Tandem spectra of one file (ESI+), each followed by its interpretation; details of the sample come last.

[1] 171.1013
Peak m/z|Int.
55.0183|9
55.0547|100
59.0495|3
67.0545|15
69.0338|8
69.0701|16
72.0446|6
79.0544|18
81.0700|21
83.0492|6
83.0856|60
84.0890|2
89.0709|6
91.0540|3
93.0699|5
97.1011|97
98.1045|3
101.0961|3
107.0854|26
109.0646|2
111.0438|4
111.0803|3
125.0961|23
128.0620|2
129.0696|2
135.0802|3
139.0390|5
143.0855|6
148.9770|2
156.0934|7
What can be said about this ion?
Ion formula C9H15O3+; adduct and structure open. Class: Lactones. Confidence 1.00. RT 3.1 min.
Peak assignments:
- 125.0961: C8H13O+ (CH2O2 lost)
- 111.0438: C6H7O2+ (C3H8O lost)
- 107.0854: C8H11+ (CH2O2 + H2O lost)
- 97.1011: C7H13+ (C2H2O3 lost)
- 93.0699: C7H9+ (C2H6O3 lost)
- 83.0856: C6H11+ (C3H4O3 lost)
- 83.0492: C5H7O+ (C4H8O2 lost)
- 81.0700: C6H9+ (C3H6O3 lost)
- 79.0544: C6H7+ (C3H8O3 lost)
- 69.0701: C5H9+
- 69.0338: C4H5O+
- 67.0545: C5H7+
- 55.0547: C4H7+
- 55.0183: C3H3O+

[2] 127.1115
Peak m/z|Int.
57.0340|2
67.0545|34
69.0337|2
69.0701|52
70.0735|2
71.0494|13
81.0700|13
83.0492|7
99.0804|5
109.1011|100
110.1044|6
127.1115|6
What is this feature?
Ion formula C8H15O+; adduct and structure open. Confidence 1.00. RT 3.0 min.
Peak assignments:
- 127.1115: precursor
- 109.1011: C8H13+ (H2O lost)
- 99.0804: C6H11O+ (C2H4 lost)
- 83.0492: C5H7O+ (C3H8 lost)
- 81.0700: C6H9+ (C2H6O lost)
- 71.0494: C4H7O+ (C4H8 lost)
- 69.0701: C5H9+ (C3H6O lost)
- 67.0545: C5H7+ (C3H8O lost)
Chance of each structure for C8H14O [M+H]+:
- 0.32 sulcatone, CC(=O)CCC=C(C)C
- 0.05 5-Octen-2-one, CCC=CCCC(C)=O
- 0.05 5-Methyl-5-hepten-2-one, CC=C(C)CCC(C)=O
- 0.58 none of these

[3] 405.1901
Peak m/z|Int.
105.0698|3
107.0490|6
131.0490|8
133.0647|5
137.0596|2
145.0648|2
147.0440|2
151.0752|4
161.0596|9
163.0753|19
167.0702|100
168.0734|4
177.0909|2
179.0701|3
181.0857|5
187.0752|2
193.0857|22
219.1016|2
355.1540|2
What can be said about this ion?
Ion formula C22H29O7+; adduct and structure open. Confidence 1.00. RT 3.1 min.
Peak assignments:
- 193.0857: C11H13O3+
- 181.0857: C10H13O3+
- 167.0702: C9H11O3+
- 163.0753: C10H11O2+
- 161.0596: C10H9O2+
- 133.0647: C9H9O+
- 131.0490: C9H7O+
- 107.0490: C7H7O+

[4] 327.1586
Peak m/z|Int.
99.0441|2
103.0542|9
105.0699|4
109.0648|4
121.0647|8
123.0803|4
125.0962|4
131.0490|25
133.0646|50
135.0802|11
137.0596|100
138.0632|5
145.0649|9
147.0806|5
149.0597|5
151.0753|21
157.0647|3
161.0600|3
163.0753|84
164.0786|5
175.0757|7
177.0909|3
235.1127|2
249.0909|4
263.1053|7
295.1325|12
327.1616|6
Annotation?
Ion formula C20H23O4+; adduct and structure open. Confidence 1.00. RT 3.1 min.
Peak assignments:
- 327.1616: precursor
- 295.1325: C19H19O3+ (CH4O lost)
- 175.0757: C11H11O2+
- 163.0753: C10H11O2+
- 151.0753: C9H11O2+
- 149.0597: C9H9O2+
- 147.0806: C10H11O+
- 145.0649: C10H9O+
- 137.0596: C8H9O2+
- 135.0802: C9H11O+
- 133.0646: C9H9O+
- 131.0490: C9H7O+
- 123.0803: C8H11O+
- 121.0647: C8H9O+
- 109.0648: C7H9O+
- 105.0699: C8H9+
- 103.0542: C8H7+
Chance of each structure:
- 0.30 Secoisolariciresinol, COc1cc(CC(CO)C(CO)Cc2ccc(O)c(OC)c2)ccc1O as [M+H-2H2O]+
- 0.03 COc1ccc2c(c1)CC(C1COc3ccc(OC)cc3C1)CO2 as [M+H]+
- 0.67 none of these

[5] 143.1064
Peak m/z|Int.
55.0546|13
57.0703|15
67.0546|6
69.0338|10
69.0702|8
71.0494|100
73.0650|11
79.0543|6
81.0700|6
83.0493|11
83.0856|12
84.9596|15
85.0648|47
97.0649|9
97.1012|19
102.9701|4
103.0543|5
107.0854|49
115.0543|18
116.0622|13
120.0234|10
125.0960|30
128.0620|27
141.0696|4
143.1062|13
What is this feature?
Ion formula C8H15O2+; adduct and structure open. Confidence 1.00. RT 2.9 min.
Peak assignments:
- 143.1062: precursor
- 125.0960: C8H13O+ (H2O lost)
- 107.0854: C8H11+ (2 H2O lost)
- 97.1012: C7H13+ (CH2O2 lost)
- 97.0649: C6H9O+ (C2H6O lost)
- 85.0648: C5H9O+ (C3H6O lost)
- 83.0856: C6H11+ (C2H4O2 lost)
- 83.0493: C5H7O+ (C3H8O lost)
- 81.0700: C6H9+ (C2H6O2 lost)
- 79.0543: C6H7+ (C2H8O2 lost)
- 73.0650: C4H9O+ (C4H6O lost)
- 71.0494: C4H7O+ (C4H8O lost)
- 69.0702: C5H9+ (C3H6O2 lost)
- 69.0338: C4H5O+ (C4H10O lost)
- 67.0546: C5H7+ (C3H8O2 lost)
- 57.0703: C4H9+ (C4H6O2 lost)
- 55.0546: C4H7+ (C4H8O2 lost)

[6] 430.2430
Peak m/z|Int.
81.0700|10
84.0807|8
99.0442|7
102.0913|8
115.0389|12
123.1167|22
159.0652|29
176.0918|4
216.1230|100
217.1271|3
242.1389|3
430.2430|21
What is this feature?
Ion formula C21H36NO8+; adduct and structure open. Class: Carboxylic acids and derivatives. Confidence 0.99. RT 3.1 min.
Peak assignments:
- 430.2430: precursor
- 216.1230: C10H18NO4+
- 159.0652: C7H11O4+
- 123.1167: C9H15+
- 115.0389: C5H7O3+
- 102.0913: C5H12NO+
- 99.0442: C5H7O2+
- 84.0807: C5H10N+
- 81.0700: C6H9+

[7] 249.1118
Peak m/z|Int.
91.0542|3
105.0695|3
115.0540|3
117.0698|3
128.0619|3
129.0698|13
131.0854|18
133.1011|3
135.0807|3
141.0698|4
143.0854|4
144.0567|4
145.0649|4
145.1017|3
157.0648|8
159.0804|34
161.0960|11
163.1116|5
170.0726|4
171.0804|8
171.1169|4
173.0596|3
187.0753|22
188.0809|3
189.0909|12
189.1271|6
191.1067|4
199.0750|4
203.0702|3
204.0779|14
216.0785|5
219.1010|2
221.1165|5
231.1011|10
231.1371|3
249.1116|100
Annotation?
Ion formula C14H17O4+; adduct and structure open. Confidence 1.00. RT 2.9 min.
Peak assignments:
- 249.1116: precursor
- 231.1011: C14H15O3+ (H2O lost)
- 221.1165: C13H17O3+ (CO lost)
- 219.1010: C13H15O3+ (CH2O lost)
- 216.0785: C13H12O3+•
- 204.0779: C12H12O3+•
- 203.0702: C12H11O3+ (C2H6O lost)
- 199.0750: C13H11O2+ (CH6O2 lost)
- 191.1067: C12H15O2+ (C2H2O2 lost)
- 189.0909: C12H13O2+ (C2H4O2 lost)
- 187.0753: C12H11O2+ (C2H6O2 lost)
- 173.0596: C11H9O2+ (C3H8O2 lost)
- 171.1169: C13H15+ (CH2O4 lost)
- 171.0804: C12H11O+ (C2H6O3 lost)
- 170.0726: C12H10O+•
- 163.1116: C11H15O+ (C3H2O3 lost)
- 161.0960: C11H13O+ (C3H4O3 lost)
- 159.0804: C11H11O+ (C3H6O3 lost)
- 157.0648: C11H9O+ (C3H8O3 lost)
- 145.1017: C11H13+
- 145.0649: C10H9O+
- 144.0567: C10H8O+•
- 143.0854: C11H11+
- 141.0698: C11H9+
- 135.0807: C9H11O+
- 133.1011: C10H13+
- 131.0854: C10H11+
- 129.0698: C10H9+
- 117.0698: C9H9+
- 115.0540: C9H7+
- 105.0695: C8H9+
- 91.0542: C7H7+

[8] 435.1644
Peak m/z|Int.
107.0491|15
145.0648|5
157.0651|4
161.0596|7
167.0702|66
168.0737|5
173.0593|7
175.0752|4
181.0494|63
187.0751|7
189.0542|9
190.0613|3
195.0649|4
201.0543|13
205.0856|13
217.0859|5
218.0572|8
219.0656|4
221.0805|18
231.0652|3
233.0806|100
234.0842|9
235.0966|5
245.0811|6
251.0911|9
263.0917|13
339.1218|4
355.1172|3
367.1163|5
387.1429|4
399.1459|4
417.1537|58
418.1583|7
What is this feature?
C22H27O9+; most likely C22H26O9 as [M+H]+. No structure assigned. Class: Furanoid lignans. Confidence 1.00. RT 3.0 min.
Peak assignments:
- 417.1537: C22H25O8+ (H2O lost)
- 387.1429: C21H23O7+ (CH4O2 lost)
- 263.0917: C14H15O5+
- 251.0911: C13H15O5+
- 245.0811: C14H13O4+
- 235.0966: C13H15O4+
- 233.0806: C13H13O4+
- 221.0805: C12H13O4+
- 219.0656: C12H11O4+
- 217.0859: C13H13O3+
- 205.0856: C12H13O3+
- 201.0543: C12H9O3+
- 195.0649: C10H11O4+
- 189.0542: C11H9O3+
- 187.0751: C12H11O2+
- 181.0494: C9H9O4+
- 173.0593: C11H9O2+
- 167.0702: C9H11O3+
- 161.0596: C10H9O2+
- 145.0648: C10H9O+
- 107.0491: C7H7O+
Chance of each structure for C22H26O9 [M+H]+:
- 0.45 Ciwujiatone, COc1cc(C(=O)C2COC(c3cc(OC)c(O)c(OC)c3)C2CO)cc(OC)c1O
- 0.03 COc1cc(C2OCC3C2COC3(O)c2cc(OC)c(O)c(OC)c2)cc(OC)c1O (in silico)
- 0.52 none of these

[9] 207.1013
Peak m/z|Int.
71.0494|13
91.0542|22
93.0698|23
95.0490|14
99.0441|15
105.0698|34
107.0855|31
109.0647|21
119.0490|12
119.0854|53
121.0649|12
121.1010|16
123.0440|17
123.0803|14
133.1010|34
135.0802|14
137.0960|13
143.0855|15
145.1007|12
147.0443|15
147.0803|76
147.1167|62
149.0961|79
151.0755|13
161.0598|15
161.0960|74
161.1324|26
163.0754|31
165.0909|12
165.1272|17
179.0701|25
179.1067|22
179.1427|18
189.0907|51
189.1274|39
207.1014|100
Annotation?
Ion formula C12H15O3+; adduct and structure open. Confidence 1.00. RT 2.9 min.
Peak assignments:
- 207.1014: precursor
- 189.0907: C12H13O2+ (H2O lost)
- 179.1067: C11H15O2+ (CO lost)
- 179.0701: C10H11O3+ (C2H4 lost)
- 165.0909: C10H13O2+ (C2H2O lost)
- 163.0754: C10H11O2+ (C2H4O lost)
- 161.0960: C11H13O+ (CH2O2 lost)
- 161.0598: C10H9O2+ (C2H6O lost)
- 151.0755: C9H11O2+ (C3H4O lost)
- 149.0961: C10H13O+ (C2H2O2 lost)
- 147.0803: C10H11O+ (C2H4O2 lost)
- 147.0443: C9H7O2+ (C3H8O lost)
- 145.1007: C11H13+ (CH2O3 lost)
- 143.0855: C11H11+ (CH2O2 + H2O lost)
- 137.0960: C9H13O+ (C3H2O2 lost)
- 135.0802: C9H11O+ (C3H4O2 lost)
- 133.1010: C10H13+ (C2H2O3 lost)
- 123.0803: C8H11O+ (C4H4O2 lost)
- 123.0440: C7H7O2+ (C5H8O lost)
- 121.1010: C9H13+ (C3H2O3 lost)
- 121.0649: C8H9O+ (C4H6O2 lost)
- 119.0854: C9H11+ (C3H4O3 lost)
- 119.0490: C8H7O+ (C4H8O2 lost)
- 109.0647: C7H9O+ (C5H6O2 lost)
- 107.0855: C8H11+
- 105.0698: C8H9+
- 99.0441: C5H7O2+
- 95.0490: C6H7O+
- 93.0698: C7H9+
- 91.0542: C7H7+
- 71.0494: C4H7O+

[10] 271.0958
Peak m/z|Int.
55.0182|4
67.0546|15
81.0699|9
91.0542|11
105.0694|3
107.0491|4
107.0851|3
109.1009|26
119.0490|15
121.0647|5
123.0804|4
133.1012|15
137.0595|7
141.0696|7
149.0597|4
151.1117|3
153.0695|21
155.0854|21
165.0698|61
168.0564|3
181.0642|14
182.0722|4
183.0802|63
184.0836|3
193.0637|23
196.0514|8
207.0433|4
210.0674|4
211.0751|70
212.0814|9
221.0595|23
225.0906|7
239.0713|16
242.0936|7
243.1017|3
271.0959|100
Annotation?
Ion formula C16H15O4+; adduct and structure open. Class: Stilbenes. Confidence 1.00. RT 3.1 min.
Peak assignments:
- 271.0959: precursor
- 243.1017: C15H15O3+ (CO lost)
- 242.0936: C15H14O3+•
- 225.0906: C15H13O2+ (CH2O2 lost)
- 221.0595: C15H9O2+ (CH6O2 lost)
- 211.0751: C14H11O2+ (C2H4O2 lost)
- 196.0514: C13H8O2+•
- 183.0802: C13H11O+ (C3H4O3 lost)
- 181.0642: C13H9O+ (C3H6O3 lost)
- 165.0698: C13H9+
- 155.0854: C12H11+
- 153.0695: C12H9+
- 149.0597: C9H9O2+
- 141.0696: C11H9+
- 137.0595: C8H9O2+
- 123.0804: C8H11O+
- 121.0647: C8H9O+
- 119.0490: C8H7O+
- 107.0491: C7H7O+
- 105.0694: C8H9+
- 91.0542: C7H7+
- 81.0699: C6H9+
- 67.0546: C5H7+
- 55.0182: C3H3O+

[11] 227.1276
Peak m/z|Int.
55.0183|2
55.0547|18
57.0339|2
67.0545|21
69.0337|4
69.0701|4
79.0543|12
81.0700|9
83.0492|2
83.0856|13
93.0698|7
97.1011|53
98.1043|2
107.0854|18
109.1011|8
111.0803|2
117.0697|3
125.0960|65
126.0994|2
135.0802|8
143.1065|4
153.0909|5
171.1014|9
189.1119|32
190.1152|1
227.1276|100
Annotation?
Ion formula C12H19O4+; adduct and structure open. May be an in-source fragment. Confidence 1.00. RT 3.1 min.
Peak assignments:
- 227.1276: precursor
- 189.1119: C9H17O4+ (C3H2 lost)
- 171.1014: C9H15O3+ (C3H4O lost)
- 153.0909: C9H13O2+ (C3H6O2 lost)
- 143.1065: C8H15O2+ (C4H4O2 lost)
- 135.0802: C9H11O+ (C3H8O3 lost)
- 125.0960: C8H13O+
- 117.0697: C9H9+
- 109.1011: C8H13+
- 107.0854: C8H11+
- 97.1011: C7H13+
- 93.0698: C7H9+
- 83.0856: C6H11+
- 81.0700: C6H9+
- 79.0543: C6H7+
- 69.0701: C5H9+
- 69.0337: C4H5O+
- 67.0545: C5H7+
- 55.0547: C4H7+

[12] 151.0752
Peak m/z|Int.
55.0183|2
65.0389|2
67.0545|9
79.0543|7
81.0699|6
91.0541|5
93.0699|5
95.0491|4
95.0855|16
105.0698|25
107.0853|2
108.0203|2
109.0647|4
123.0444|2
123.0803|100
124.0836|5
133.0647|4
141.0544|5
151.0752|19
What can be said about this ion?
Ion formula C9H11O2+; adduct and structure open. Confidence 1.00. RT 3.1 min.
Peak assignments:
- 151.0752: precursor
- 133.0647: C9H9O+ (H2O lost)
- 123.0803: C8H11O+ (CO lost)
- 105.0698: C8H9+ (CH2O2 lost)
- 95.0855: C7H11+ (C2O2 lost)
- 95.0491: C6H7O+ (C3H4O lost)
- 93.0699: C7H9+ (C2H2O2 lost)
- 91.0541: C7H7+ (C2H4O2 lost)
- 81.0699: C6H9+ (C3H2O2 lost)
- 79.0543: C6H7+ (C3H4O2 lost)
- 67.0545: C5H7+ (C4H4O2 lost)

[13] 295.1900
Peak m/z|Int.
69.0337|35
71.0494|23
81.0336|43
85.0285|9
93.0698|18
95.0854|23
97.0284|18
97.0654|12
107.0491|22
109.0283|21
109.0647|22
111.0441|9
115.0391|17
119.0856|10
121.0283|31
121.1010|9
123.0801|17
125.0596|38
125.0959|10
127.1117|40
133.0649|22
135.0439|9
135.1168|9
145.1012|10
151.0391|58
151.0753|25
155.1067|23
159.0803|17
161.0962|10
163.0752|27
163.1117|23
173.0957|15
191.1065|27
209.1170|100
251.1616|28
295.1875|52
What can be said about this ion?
C17H27O4+; most likely C17H26O4 as [M+H]+. No structure assigned. Confidence 0.91. RT 3.1 min.
Peak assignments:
- 295.1875: precursor
- 209.1170: C12H17O3+ (C5H10O lost)
- 191.1065: C12H15O2+
- 163.1117: C11H15O+
- 163.0752: C10H11O2+
- 161.0962: C11H13O+
- 159.0803: C11H11O+
- 155.1067: C9H15O2+
- 151.0753: C9H11O2+
- 151.0391: C8H7O3+
- 145.1012: C11H13+
- 135.1168: C10H15+
- 135.0439: C8H7O2+
- 133.0649: C9H9O+
- 127.1117: C8H15O+
- 125.0959: C8H13O+
- 125.0596: C7H9O2+
- 123.0801: C8H11O+
- 121.1010: C9H13+
- 121.0283: C7H5O2+
- 119.0856: C9H11+
- 115.0391: C5H7O3+
- 111.0441: C6H7O2+
- 109.0647: C7H9O+
- 109.0283: C6H5O2+
- 107.0491: C7H7O+
- 97.0654: C6H9O+
- 97.0284: C5H5O2+
- 95.0854: C7H11+
- 93.0698: C7H9+
- 85.0285: C4H5O2+
- 81.0336: C5H5O+
- 71.0494: C4H7O+
- 69.0337: C4H5O+
Chance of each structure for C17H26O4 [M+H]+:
- 0.08 C=CCCCCCC(O)C(O)C(O)C#CC#CC(O)CC (in silico)
- 0.04 9,10,17-trihydroxyheptadeca-4,6-diyn-3-one, CCC(=O)C#CC#CCC(O)C(O)CCCCCCCO
- 0.88 none of these

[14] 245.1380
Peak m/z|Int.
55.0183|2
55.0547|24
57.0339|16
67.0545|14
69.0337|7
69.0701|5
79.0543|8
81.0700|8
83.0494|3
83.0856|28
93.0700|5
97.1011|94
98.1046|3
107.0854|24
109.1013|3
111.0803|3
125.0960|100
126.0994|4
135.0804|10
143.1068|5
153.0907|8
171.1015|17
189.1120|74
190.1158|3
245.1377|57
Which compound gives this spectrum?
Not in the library, but it fragments like Diethyl 2-methyl-3-oxosuccinate (CCOC(=O)C(=O)C(C)C(=O)OCC) offset by +42.0470 = +C3H6. So [M+H]+ of C12H20O5. The link is tentative. RT 3.0 min.
Peak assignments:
- 245.1377: precursor
- 189.1120: C9H17O4+ (C3H4O lost)
- 171.1015: C9H15O3+ (C3H6O2 lost)
- 153.0907: C9H13O2+ (C3H8O3 lost)
- 135.0804: C9H11O+
- 125.0960: C8H13O+
- 111.0803: C7H11O+
- 109.1013: C8H13+
- 107.0854: C8H11+
- 97.1011: C7H13+
- 93.0700: C7H9+
- 83.0856: C6H11+
- 81.0700: C6H9+
- 79.0543: C6H7+
- 69.0701: C5H9+
- 69.0337: C4H5O+
- 67.0545: C5H7+
- 57.0339: C3H5O+
- 55.0547: C4H7+

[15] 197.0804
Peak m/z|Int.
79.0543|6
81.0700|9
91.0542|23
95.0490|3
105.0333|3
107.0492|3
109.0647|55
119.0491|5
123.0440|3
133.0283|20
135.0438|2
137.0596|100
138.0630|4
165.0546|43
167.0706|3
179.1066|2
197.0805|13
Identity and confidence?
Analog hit: 2,6-Dimethoxy-4-methylphenol | COc1cc(C)cc(OC)c1O | [M+H]+ | delta +27.9949 | +CO. Likely C10H12O4, observed as [M+H]+. Treat the relationship as a lead only. RT 2.9 min.
Peak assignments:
- 197.0805: precursor
- 165.0546: C9H9O3+ (CH4O lost)
- 137.0596: C8H9O2+ (C2H4O2 lost)
- 135.0438: C8H7O2+ (C2H6O2 lost)
- 123.0440: C7H7O2+ (C3H6O2 lost)
- 119.0491: C8H7O+ (C2H6O3 lost)
- 109.0647: C7H9O+ (C3H4O3 lost)
- 107.0492: C7H7O+ (C3H6O3 lost)
- 95.0490: C6H7O+
- 91.0542: C7H7+
- 81.0700: C6H9+
- 79.0543: C6H7+

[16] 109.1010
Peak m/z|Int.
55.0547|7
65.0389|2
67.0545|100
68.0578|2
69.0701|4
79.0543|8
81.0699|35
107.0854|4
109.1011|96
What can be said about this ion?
Ion formula C8H13+; adduct and structure open. Confidence 1.00. RT 3.0 min.
Peak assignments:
- 109.1011: precursor
- 81.0699: C6H9+ (C2H4 lost)
- 79.0543: C6H7+ (C2H6 lost)
- 69.0701: C5H9+ (C3H4 lost)
- 67.0545: C5H7+ (C3H6 lost)
- 55.0547: C4H7+ (C4H6 lost)

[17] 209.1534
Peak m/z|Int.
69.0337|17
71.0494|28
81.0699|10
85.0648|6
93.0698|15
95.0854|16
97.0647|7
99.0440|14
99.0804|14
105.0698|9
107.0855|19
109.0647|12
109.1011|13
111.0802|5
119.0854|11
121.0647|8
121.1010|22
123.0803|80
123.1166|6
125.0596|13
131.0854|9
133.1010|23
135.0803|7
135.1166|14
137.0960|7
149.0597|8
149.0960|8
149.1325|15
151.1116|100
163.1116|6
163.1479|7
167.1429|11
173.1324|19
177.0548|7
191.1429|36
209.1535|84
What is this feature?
C13H21O2+; most likely C13H20O2 as [M+H]+. No structure assigned. Confidence 0.79. RT 3.0 min.
Peak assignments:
- 209.1535: precursor
- 191.1429: C13H19O+ (H2O lost)
- 173.1324: C13H17+ (2 H2O lost)
- 167.1429: C11H19O+ (C2H2O lost)
- 163.1479: C12H19+ (CH2O2 lost)
- 163.1116: C11H15O+ (C2H6O lost)
- 151.1116: C10H15O+ (C3H6O lost)
- 149.1325: C11H17+ (C2H4O2 lost)
- 149.0960: C10H13O+ (C3H8O lost)
- 137.0960: C9H13O+ (C4H8O lost)
- 135.1166: C10H15+ (C3H6O2 lost)
- 135.0803: C9H11O+ (C4H10O lost)
- 133.1010: C10H13+ (C3H8O2 lost)
- 131.0854: C10H11+ (C3H10O2 lost)
- 125.0596: C7H9O2+ (C6H12 lost)
- 123.1166: C9H15+ (C4H6O2 lost)
- 123.0803: C8H11O+ (C5H10O lost)
- 121.1010: C9H13+ (C4H8O2 lost)
- 121.0647: C8H9O+ (C5H12O lost)
- 119.0854: C9H11+ (C4H10O2 lost)
- 111.0802: C7H11O+ (C6H10O lost)
- 109.1011: C8H13+
- 109.0647: C7H9O+
- 107.0855: C8H11+
- 105.0698: C8H9+
- 99.0804: C6H11O+
- 99.0440: C5H7O2+
- 97.0647: C6H9O+
- 95.0854: C7H11+
- 93.0698: C7H9+
- 85.0648: C5H9O+
- 81.0699: C6H9+
- 71.0494: C4H7O+
- 69.0337: C4H5O+
Chance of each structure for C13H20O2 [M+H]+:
- 0.22 CC(=O)C=CC12OC1(C)CCCC2(C)C
- 0.09 3,5,5-trimethyl-4-(3-oxobutyl)cyclohex-2-en-1-one, CC(=O)CCC1C(C)=CC(=O)CC1(C)C
- 0.69 none of these

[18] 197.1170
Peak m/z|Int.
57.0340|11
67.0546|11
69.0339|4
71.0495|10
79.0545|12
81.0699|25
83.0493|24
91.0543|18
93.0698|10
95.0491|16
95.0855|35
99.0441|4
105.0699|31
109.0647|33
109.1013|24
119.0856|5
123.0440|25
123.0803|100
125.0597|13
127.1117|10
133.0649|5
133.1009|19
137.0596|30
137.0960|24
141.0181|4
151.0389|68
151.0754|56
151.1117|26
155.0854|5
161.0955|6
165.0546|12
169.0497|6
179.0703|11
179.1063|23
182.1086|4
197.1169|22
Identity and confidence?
Ion formula C11H17O3+; adduct and structure open. Confidence 0.99. RT 3.1 min.
Peak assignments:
- 197.1169: precursor
- 179.1063: C11H15O2+ (H2O lost)
- 161.0955: C11H13O+ (2 H2O lost)
- 151.1117: C10H15O+ (CH2O2 lost)
- 151.0754: C9H11O2+ (C2H6O lost)
- 137.0960: C9H13O+ (C2H4O2 lost)
- 137.0596: C8H9O2+ (C3H8O lost)
- 133.1009: C10H13+ (CH2O2 + H2O lost)
- 133.0649: C9H9O+ (C2H8O2 lost)
- 127.1117: C8H15O+ (C3H2O2 lost)
- 125.0597: C7H9O2+ (C4H8O lost)
- 123.0803: C8H11O+ (C3H6O2 lost)
- 123.0440: C7H7O2+ (C4H10O lost)
- 119.0856: C9H11+ (C2H6O3 lost)
- 109.1013: C8H13+ (C3H4O3 lost)
- 109.0647: C7H9O+ (C4H8O2 lost)
- 105.0699: C8H9+ (C3H8O3 lost)
- 99.0441: C5H7O2+ (C6H10O lost)
- 95.0855: C7H11+
- 95.0491: C6H7O+
- 93.0698: C7H9+
- 91.0543: C7H7+
- 83.0493: C5H7O+
- 81.0699: C6H9+
- 79.0545: C6H7+
- 71.0495: C4H7O+
- 69.0339: C4H5O+
- 67.0546: C5H7+
- 57.0340: C3H5O+

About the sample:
Organism or sample type: Homo sapiens
Mass spectrometer: Q Exactive
Extract: ethanol-water (9:1)
Time: visit 1
Material: stool
Treatment: baseline (normal sleep)
Method: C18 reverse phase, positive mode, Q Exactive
Study: ONR Primary - Stool
